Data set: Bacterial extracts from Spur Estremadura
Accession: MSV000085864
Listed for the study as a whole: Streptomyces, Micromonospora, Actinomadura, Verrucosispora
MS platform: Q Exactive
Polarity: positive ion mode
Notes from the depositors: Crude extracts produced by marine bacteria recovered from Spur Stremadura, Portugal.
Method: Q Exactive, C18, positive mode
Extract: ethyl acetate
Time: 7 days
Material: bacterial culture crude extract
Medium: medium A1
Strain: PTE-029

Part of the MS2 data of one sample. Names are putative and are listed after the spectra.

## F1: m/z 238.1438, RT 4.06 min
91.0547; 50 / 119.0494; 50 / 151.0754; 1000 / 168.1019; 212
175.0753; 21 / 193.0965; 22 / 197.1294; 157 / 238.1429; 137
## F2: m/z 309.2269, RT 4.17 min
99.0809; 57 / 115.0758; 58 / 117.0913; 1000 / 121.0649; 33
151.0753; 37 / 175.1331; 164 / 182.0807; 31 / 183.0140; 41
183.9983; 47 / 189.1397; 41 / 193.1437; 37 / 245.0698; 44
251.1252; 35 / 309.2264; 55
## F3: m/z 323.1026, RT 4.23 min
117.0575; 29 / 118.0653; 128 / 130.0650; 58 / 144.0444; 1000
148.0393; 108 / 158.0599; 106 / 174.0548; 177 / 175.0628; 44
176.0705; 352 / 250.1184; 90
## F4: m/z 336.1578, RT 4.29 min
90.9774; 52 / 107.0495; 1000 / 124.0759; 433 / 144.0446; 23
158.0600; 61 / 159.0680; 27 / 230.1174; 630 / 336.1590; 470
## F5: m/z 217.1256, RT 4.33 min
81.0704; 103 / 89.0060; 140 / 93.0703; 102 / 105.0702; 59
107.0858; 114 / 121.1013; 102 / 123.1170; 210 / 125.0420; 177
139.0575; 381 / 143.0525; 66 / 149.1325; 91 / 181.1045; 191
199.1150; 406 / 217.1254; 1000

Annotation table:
F1 (238.1438): Ion C13H20NO3+, likely [M+H]+ of C13H19NO3; structure open. Likely class: Phenols.
Peaks: 238.1429 C13H20NO3+ precursor; 168.1019 C9H14NO2+ (loss of C4H6O); 151.0754 C9H11O2+ (loss of C4H9NO); 119.0494 C8H7O+; 91.0547 C7H7+
Candidates for C13H19NO3 [M+H]+, with the chance of each: CCCC(=O)NCCc1ccc(O)c(OC)c1 (in silico): 0.14; COc1cc(CCNC(=O)C(C)C)ccc1O (in silico): 0.05; not listed: 0.81
F2 (309.2269): Ion C15H33O6+, likely [M+H]+ of C15H32O6; structure open. Likely class: Organooxygen compounds.
Peaks: 309.2264 C15H33O6+ precursor; 175.1331 C9H19O3+; 117.0913 C6H13O2+; 115.0758 C6H11O2+; 99.0809 C6H11O+
Candidates for C15H32O6 [M+H]+, with the chance of each: PPG (5), CC(O)COC(C)COC(C)COC(C)COC(C)CO: 0.19; OCCCOCCCOCCCOCCCOCCCO: 0.10; CC(O)COCC(C)OC(C)COCC(C)OC(C)CO: 0.08; CC(O)COC(C)COCC(C)OCC(C)OCC(C)O: 0.05; CC(O)COCC(C)OCC(C)OCC(C)OCC(C)O (in silico): 0.03; not listed: 0.55
F3 (323.1026): Ion formula C18H15N2O4+; adduct and structure open.
Peaks: 176.0705 C10H10NO2+; 174.0548 C10H8NO2+; 158.0599 C10H8NO+; 148.0393 C8H6NO2+; 144.0444 C9H6NO+; 130.0650 C9H8N+; 118.0653 C8H8N+
F4 (336.1578): Ion C21H22NO3+, likely [M+H]+ of C21H21NO3; structure open.
Peaks: 336.1590 C21H22NO3+ precursor; 230.1174 C14H16NO2+; 158.0600 C10H8NO+; 124.0759 C7H10NO+; 107.0495 C7H7O+
Candidates for C21H21NO3 [M+H]+, with the chance of each: 2-[[bis[(2-hydroxyphenyl)methyl]amino]methyl]phenol, Oc1ccccc1CN(Cc1ccccc1O)Cc1ccccc1O: 0.47; not listed: 0.53
F5 (217.1256): Best ion formula, uncertain: C11H21O2S+.
Peaks: 217.1254 C11H21O2S+ precursor; 199.1150 C11H19OS+ (loss of H2O); 181.1045 C11H17S+ (loss of 2 H2O); 149.1325 C11H17+ (loss of H4O2S); 143.0525 C7H11OS+ (loss of C4H10O); 139.0575 C8H11S+ (loss of C3H10O2); 123.1170 C9H15+ (loss of C2H6O2S); 121.1013 C9H13+ (loss of C2H8O2S); 107.0858 C8H11+; 105.0702 C8H9+; 93.0703 C7H9+; 89.0060 C3H5OS+; 81.0704 C6H9+
